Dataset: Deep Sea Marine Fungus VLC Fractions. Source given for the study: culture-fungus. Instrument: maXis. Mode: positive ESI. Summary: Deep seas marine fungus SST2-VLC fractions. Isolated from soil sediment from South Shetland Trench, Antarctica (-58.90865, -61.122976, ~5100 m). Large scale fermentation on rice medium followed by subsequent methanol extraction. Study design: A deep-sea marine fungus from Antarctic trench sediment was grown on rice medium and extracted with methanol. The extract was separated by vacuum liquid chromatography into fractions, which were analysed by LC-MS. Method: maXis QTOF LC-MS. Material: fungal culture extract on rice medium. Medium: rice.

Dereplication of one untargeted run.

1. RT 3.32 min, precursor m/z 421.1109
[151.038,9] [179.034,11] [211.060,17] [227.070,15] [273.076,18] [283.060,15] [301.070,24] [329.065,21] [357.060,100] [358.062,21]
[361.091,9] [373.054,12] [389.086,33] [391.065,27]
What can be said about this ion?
Likely formula C20H20O10 ([M+H]+, ion C20H21O10+).
Annotated peaks: 151.038: C8H7O3+; 179.034: C9H7O4+; 211.060: C10H11O5+; 227.070: C14H11O3+; 273.076: C15H13O5+; 301.070: C16H13O6+; 329.065: C17H13O7+ (loss of C3H8O3); 357.060: C18H13O8+ (loss of C2H8O2); 361.091: C18H17O8+ (loss of C2H4O2); 373.054: C18H13O9+ (loss of C2H8O); 389.086: C19H17O9+ (loss of CH4O); 391.065: C18H15O10+ (loss of C2H6)

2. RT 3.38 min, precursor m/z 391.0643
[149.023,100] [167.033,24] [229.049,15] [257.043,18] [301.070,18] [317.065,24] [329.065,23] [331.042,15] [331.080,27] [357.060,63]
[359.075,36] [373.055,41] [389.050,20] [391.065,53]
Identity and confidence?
Ion formula C18H15O10+; adduct and structure open. Co-elutes with 1, which gives this ion as a fragment: possibly formed in the source.
Annotated peaks: 149.023: C8H5O3+; 167.033: C8H7O4+; 229.049: C13H9O4+; 257.043: C14H9O5+; 301.070: C16H13O6+ (loss of C2H2O4); 317.065: C16H13O7+ (loss of C2H2O3); 329.065: C17H13O7+ (loss of CH2O3); 373.055: C18H13O9+ (loss of H2O); 391.065: precursor

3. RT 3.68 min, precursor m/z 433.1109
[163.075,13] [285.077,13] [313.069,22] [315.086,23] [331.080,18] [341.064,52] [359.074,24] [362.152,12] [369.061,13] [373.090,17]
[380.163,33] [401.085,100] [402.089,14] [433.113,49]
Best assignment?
Ion formula C21H21O10+; adduct and structure open.
Annotated peaks: 163.075: C10H11O2+; 313.069: C17H13O6+; 315.086: C17H15O6+; 331.080: C17H15O7+; 341.064: C18H13O7+ (loss of C3H8O3); 359.074: C18H15O8+ (loss of C3H6O2); 373.090: C19H17O8+ (loss of C2H4O2); 401.085: C20H17O9+ (loss of CH4O); 433.113: precursor

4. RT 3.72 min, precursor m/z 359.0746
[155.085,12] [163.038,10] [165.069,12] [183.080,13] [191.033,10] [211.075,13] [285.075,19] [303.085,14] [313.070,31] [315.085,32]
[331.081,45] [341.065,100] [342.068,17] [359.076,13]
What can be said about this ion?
Ion formula C18H15O8+; adduct and structure open. Likely class: 2-arylbenzofuran flavonoids.
Annotated peaks: 155.085: C12H11+; 163.038: C9H7O3+; 165.069: C13H9+; 183.080: C13H11O+; 191.033: C10H7O4+; 211.075: C14H11O2+; 285.075: C16H13O5+ (loss of C2H2O3); 303.085: C16H15O6+ (loss of C2O2); 313.070: C17H13O6+ (loss of CH2O2); 315.085: C17H15O6+ (loss of CO2); 331.081: C17H15O7+ (loss of CO); 341.065: C18H13O7+ (loss of H2O); 359.076: precursor

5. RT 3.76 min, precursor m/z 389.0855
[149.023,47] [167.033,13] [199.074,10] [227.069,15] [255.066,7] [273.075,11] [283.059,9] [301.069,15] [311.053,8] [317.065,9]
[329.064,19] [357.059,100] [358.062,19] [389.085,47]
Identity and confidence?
Ion formula C19H17O9+; adduct and structure open.
Annotated peaks: 149.023: C8H5O3+; 167.033: C8H7O4+; 199.074: C13H11O2+; 227.069: C14H11O3+; 273.075: C15H13O5+; 283.059: C16H11O5+; 301.069: C16H13O6+ (loss of C3H4O3); 311.053: C17H11O6+ (loss of C2H6O3); 317.065: C16H13O7+ (loss of C3H4O2); 329.064: C17H13O7+ (loss of C2H4O2); 357.059: C18H13O8+ (loss of CH4O); 389.085: precursor

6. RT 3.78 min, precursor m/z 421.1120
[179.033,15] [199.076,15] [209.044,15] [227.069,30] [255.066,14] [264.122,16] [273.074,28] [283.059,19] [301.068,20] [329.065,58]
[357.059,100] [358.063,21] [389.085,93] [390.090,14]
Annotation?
Likely formula C20H20O10 ([M+H]+, ion C20H21O10+).
Annotated peaks: 179.033: C9H7O4+; 209.044: C10H9O5+; 227.069: C14H11O3+; 273.074: C15H13O5+; 283.059: C16H11O5+; 329.065: C17H13O7+ (loss of C3H8O3); 357.059: C18H13O8+ (loss of C2H8O2); 389.085: C19H17O9+ (loss of CH4O)

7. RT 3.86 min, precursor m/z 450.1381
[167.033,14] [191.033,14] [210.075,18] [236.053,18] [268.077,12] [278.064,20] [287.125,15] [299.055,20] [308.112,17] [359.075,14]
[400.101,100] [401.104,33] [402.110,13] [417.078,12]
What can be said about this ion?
Ion formula C21H24NO10+; adduct and structure open.
Annotated peaks: 167.033: C8H7O4+; 191.033: C10H7O4+; 210.075: C10H12NO4+; 278.064: C13H12NO6+; 308.112: C15H18NO6+; 359.075: C18H15O8+ (loss of C3H9NO2); 400.101: C20H18NO8+ (loss of CH6O2)

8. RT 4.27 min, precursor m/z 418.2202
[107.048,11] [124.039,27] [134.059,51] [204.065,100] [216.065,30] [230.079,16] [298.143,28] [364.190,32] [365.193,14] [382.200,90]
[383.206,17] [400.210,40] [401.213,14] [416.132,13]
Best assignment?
Ion formula C23H32NO6+; adduct and structure open.
Annotated peaks: 107.048: C7H7O+; 124.039: C6H6NO2+; 134.059: C8H8NO+; 204.065: C11H10NO3+; 216.065: C12H10NO3+; 298.143: C18H20NO3+; 364.190: C23H26NO3+ (loss of 3 H2O); 382.200: C23H28NO4+ (loss of 2 H2O); 400.210: C23H30NO5+ (loss of H2O)

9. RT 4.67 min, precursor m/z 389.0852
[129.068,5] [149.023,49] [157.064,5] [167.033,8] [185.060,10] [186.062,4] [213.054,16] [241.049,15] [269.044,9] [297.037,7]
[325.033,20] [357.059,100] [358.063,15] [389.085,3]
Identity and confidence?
Likely formula C19H16O9 ([M+H]+, ion C19H17O9+).
Annotated peaks: 129.068: C10H9+; 149.023: C8H5O3+; 157.064: C11H9O+; 167.033: C8H7O4+; 185.060: C12H9O2+; 213.054: C13H9O3+; 241.049: C14H9O4+; 269.044: C15H9O5+; 325.033: C17H9O7+ (loss of C2H8O2); 357.059: C18H13O8+ (loss of CH4O); 389.085: precursor

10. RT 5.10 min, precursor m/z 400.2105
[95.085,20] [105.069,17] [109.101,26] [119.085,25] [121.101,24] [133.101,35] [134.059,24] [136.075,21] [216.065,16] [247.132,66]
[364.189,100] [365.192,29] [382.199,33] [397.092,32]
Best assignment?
Likely formula C23H29NO5 ([M+H]+, ion C23H30NO5+).
Annotated peaks: 95.085: C7H11+; 105.069: C8H9+; 109.101: C8H13+; 119.085: C9H11+; 121.101: C9H13+; 133.101: C10H13+; 134.059: C8H8NO+; 136.075: C8H10NO+; 216.065: C12H10NO3+; 247.132: C15H19O3+; 364.189: C23H26NO3+ (loss of 2 H2O)

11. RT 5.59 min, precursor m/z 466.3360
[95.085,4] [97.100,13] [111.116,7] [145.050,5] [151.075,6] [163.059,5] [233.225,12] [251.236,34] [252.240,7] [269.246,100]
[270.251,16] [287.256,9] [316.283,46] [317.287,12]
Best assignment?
Ion formula C23H48NO8+; adduct and structure open.
Annotated peaks: 95.085: C7H11+; 97.100: C7H13+; 111.116: C8H15+; 145.050: C6H9O4+; 151.075: C9H11O2+; 163.059: C6H11O5+; 233.225: C17H29+; 251.236: C17H31O+; 269.246: C17H33O2+; 287.256: C17H35O3+; 316.283: C18H38NO3+

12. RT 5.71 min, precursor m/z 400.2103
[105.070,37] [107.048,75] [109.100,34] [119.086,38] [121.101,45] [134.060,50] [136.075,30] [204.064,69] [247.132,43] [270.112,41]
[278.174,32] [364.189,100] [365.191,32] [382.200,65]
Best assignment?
Likely formula C23H29NO5 ([M+H]+, ion C23H30NO5+).
Annotated peaks: 105.070: C8H9+; 107.048: C7H7O+; 109.100: C8H13+; 119.086: C9H11+; 121.101: C9H13+; 134.060: C8H8NO+; 136.075: C8H10NO+; 204.064: C11H10NO3+; 247.132: C15H19O3+; 270.112: C16H16NO3+; 278.174: C16H24NO3+; 364.189: C23H26NO3+ (loss of 2 H2O); 382.200: C23H28NO4+ (loss of H2O)

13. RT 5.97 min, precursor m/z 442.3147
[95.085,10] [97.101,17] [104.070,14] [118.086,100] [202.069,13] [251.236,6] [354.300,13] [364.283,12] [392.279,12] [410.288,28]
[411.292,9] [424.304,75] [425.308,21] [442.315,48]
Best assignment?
Ion formula C24H44NO6+; adduct and structure open.
Annotated peaks: 95.085: C7H11+; 97.101: C7H13+; 104.070: C4H10NO2+; 118.086: C5H12NO2+; 251.236: C17H31O+; 364.283: C22H38NO3+ (loss of C2H6O3); 392.279: C23H38NO4+ (loss of CH6O2); 410.288: C23H40NO5+ (loss of CH4O); 424.304: C24H42NO5+ (loss of H2O); 442.315: precursor

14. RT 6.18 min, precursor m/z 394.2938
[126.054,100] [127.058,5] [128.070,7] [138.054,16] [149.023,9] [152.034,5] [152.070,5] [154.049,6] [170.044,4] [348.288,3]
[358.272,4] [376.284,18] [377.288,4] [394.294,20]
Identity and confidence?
Ion formula C23H40NO4+; adduct and structure open.
Annotated peaks: 126.054: C6H8NO2+; 128.070: C6H10NO2+; 138.054: C7H8NO2+; 149.023: C8H5O3+; 152.034: C7H6NO3+; 152.070: C8H10NO2+; 154.049: C7H8NO3+; 170.044: C7H8NO4+; 376.284: C23H38NO3+ (loss of H2O); 394.294: precursor

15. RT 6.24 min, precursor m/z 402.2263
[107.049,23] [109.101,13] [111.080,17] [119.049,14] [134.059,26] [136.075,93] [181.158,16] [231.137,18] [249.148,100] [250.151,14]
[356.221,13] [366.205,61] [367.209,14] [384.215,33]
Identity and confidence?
Ion formula C23H32NO5+; adduct and structure open.
Annotated peaks: 107.049: C7H7O+; 109.101: C8H13+; 111.080: C7H11O+; 119.049: C8H7O+; 134.059: C8H8NO+; 136.075: C8H10NO+; 181.158: C12H21O+; 231.137: C15H19O2+; 249.148: C15H21O3+; 356.221: C22H30NO3+ (loss of CH2O2); 366.205: C23H28NO3+ (loss of 2 H2O); 384.215: C23H30NO4+ (loss of H2O)

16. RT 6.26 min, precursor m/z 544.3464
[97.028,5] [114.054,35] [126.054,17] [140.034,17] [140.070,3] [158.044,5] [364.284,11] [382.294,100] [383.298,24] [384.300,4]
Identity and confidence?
Likely formula C28H49NO9 ([M+H]+, ion C28H50NO9+). Likely class: Fatty Acyls.
Annotated peaks: 97.028: C5H5O2+; 114.054: C5H8NO2+; 126.054: C6H8NO2+; 140.034: C6H6NO3+; 158.044: C6H8NO4+; 364.284: C22H38NO3+; 382.294: C22H40NO4+

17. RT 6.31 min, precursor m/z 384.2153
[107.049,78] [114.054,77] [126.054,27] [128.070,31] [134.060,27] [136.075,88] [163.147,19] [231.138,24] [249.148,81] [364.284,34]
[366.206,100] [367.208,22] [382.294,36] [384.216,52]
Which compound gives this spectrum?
Ion formula C23H30NO4+; adduct and structure open.
Annotated peaks: 107.049: C7H7O+; 114.054: C5H8NO2+; 126.054: C6H8NO2+; 128.070: C6H10NO2+; 134.060: C8H8NO+; 136.075: C8H10NO+; 163.147: C12H19+; 231.138: C15H19O2+; 249.148: C15H21O3+; 366.206: C23H28NO3+ (loss of H2O); 384.216: precursor
Chance of each structure: CCC=C(C)CC(C)CC(C)C(O)=C1C(=O)NC(C(O)c2ccc(O)cc2)C1=O as [M+H-H2O]+, p=13%; CCC=C(C)CC(C)CC(C)C(O)=C1C(=O)NC(=Cc2ccc(O)cc2)C1=O as [M+H]+ (in silico), p=3%; not listed, p=84%

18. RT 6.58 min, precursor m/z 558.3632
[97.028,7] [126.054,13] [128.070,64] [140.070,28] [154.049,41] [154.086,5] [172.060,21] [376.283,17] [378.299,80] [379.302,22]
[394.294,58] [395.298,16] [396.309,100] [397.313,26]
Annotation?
Likely formula C29H51NO9 ([M+H]+, ion C29H52NO9+). Likely class: Fatty Acyls.
Annotated peaks: 97.028: C5H5O2+; 126.054: C6H8NO2+; 128.070: C6H10NO2+; 140.070: C7H10NO2+; 154.049: C7H8NO3+; 154.086: C8H12NO2+; 172.060: C7H10NO4+; 376.283: C23H38NO3+; 378.299: C23H40NO3+; 394.294: C23H40NO4+; 396.309: C23H42NO4+
Chance of each structure for C29H51NO9 [M+H]+: Epicoccamide, CC(CCCCCCCCCCCCCCOC1OC(CO)C(O)C(O)C1O)C(O)=C1C(=O)C(C)N(C)C1=O, p=30%; not listed, p=70%

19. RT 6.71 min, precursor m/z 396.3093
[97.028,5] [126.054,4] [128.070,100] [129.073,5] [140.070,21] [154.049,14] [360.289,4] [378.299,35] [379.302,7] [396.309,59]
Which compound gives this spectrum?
Ion formula C23H42NO4+; adduct and structure open.
Annotated peaks: 97.028: C5H5O2+; 128.070: C6H10NO2+; 140.070: C7H10NO2+; 154.049: C7H8NO3+; 360.289: C23H38NO2+ (loss of 2 H2O); 378.299: C23H40NO3+ (loss of H2O); 396.309: precursor

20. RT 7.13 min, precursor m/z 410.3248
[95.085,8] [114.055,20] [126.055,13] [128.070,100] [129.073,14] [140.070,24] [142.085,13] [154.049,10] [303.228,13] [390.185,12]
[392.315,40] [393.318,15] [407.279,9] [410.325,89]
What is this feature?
Ion formula C24H44NO4+; adduct and structure open.
Annotated peaks: 95.085: C7H11+; 114.055: C5H8NO2+; 126.055: C6H8NO2+; 128.070: C6H10NO2+; 140.070: C7H10NO2+; 142.085: C7H12NO2+; 154.049: C7H8NO3+; 392.315: C24H42NO3+ (loss of H2O); 410.325: precursor

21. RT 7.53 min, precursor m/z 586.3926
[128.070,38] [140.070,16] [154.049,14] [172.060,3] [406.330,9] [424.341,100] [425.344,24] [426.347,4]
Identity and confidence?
Likely formula C31H55NO9 ([M+H]+, ion C31H56NO9+). Likely class: Fatty Acyls.
Annotated peaks: 128.070: C6H10NO2+; 140.070: C7H10NO2+; 154.049: C7H8NO3+; 406.330: C25H44NO3+; 424.341: C25H46NO4+
Chance of each structure for C31H55NO9 [M+H]+: epicoccamide D, CC(CCCCCCCCCCCCCCCCOC1OC(CO)C(O)C(O)C1O)C(O)=C1C(=O)C(C)N(C)C1=O, p=41%; not listed, p=59%

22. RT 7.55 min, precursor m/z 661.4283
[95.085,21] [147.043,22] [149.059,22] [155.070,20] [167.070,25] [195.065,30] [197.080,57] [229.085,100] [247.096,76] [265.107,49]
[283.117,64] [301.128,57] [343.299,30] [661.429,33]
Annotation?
Likely formula C38H60O9 ([M+H]+, ion C38H61O9+). Likely class: Prenol lipids.
Annotated peaks: 95.085: C7H11+; 147.043: C9H7O2+; 149.059: C9H9O2+; 155.070: C8H11O3+; 167.070: C9H11O3+; 195.065: C10H11O4+; 197.080: C10H13O4+; 229.085: C14H13O3+; 247.096: C14H15O4+; 265.107: C14H17O5+; 283.117: C14H19O6+; 301.128: C14H21O7+; 343.299: C24H39O+; 661.429: precursor

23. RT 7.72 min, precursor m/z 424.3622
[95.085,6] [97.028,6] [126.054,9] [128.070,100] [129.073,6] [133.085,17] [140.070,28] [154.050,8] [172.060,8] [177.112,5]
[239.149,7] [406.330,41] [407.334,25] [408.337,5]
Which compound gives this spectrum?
Ion formula C22H50NO6+; adduct and structure open. Likely class: Organooxygen compounds.
Annotated peaks: 95.085: C7H11+; 97.028: C5H5O2+; 239.149: C10H23O6+; 407.334: C22H47O6+ (loss of NH3)

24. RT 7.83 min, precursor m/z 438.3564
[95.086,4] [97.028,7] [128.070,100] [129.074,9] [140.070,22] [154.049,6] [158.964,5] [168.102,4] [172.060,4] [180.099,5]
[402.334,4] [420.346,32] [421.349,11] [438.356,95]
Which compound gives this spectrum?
Likely formula C26H47NO4 ([M+H]+, ion C26H48NO4+).
Annotated peaks: 95.086: C7H11+; 97.028: C5H5O2+; 128.070: C6H10NO2+; 140.070: C7H10NO2+; 154.049: C7H8NO3+; 168.102: C9H14NO2+; 172.060: C7H10NO4+; 420.346: C26H46NO3+ (loss of H2O); 438.356: precursor

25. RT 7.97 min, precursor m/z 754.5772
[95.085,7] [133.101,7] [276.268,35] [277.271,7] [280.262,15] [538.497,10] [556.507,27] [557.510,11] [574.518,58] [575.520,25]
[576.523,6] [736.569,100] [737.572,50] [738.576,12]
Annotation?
Likely formula C43H79NO9 ([M+H]+, ion C43H80NO9+).
Annotated peaks: 95.085: C7H11+; 133.101: C10H13+; 276.268: C19H34N+; 280.262: C18H34NO+; 556.507: C37H66NO2+; 574.518: C37H68NO3+; 736.569: C43H78NO8+ (loss of H2O)

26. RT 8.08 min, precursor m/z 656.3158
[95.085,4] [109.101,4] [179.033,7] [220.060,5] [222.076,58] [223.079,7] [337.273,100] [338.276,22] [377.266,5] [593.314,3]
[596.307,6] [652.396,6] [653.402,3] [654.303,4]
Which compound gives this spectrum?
Unassigned.

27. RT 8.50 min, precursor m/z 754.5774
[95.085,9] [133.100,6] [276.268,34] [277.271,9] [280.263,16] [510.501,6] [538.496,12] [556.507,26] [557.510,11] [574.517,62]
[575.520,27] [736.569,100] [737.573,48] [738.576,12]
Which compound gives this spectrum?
Likely formula C43H79NO9 ([M+H]+, ion C43H80NO9+).
Annotated peaks: 95.085: C7H11+; 133.100: C10H13+; 276.268: C19H34N+; 280.263: C18H34NO+; 510.501: C36H64N+; 556.507: C37H66NO2+; 574.517: C37H68NO3+; 736.569: C43H78NO8+ (loss of H2O)

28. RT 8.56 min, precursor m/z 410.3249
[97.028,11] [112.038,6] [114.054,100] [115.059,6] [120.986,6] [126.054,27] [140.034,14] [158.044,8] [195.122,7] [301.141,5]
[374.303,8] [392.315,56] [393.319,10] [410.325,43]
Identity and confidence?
Likely formula C24H43NO4 ([M+H]+, ion C24H44NO4+).
Annotated peaks: 97.028: C5H5O2+; 112.038: C5H6NO2+; 114.054: C5H8NO2+; 126.054: C6H8NO2+; 140.034: C6H6NO3+; 158.044: C6H8NO4+; 374.303: C24H40NO2+ (loss of 2 H2O); 392.315: C24H42NO3+ (loss of H2O); 410.325: precursor
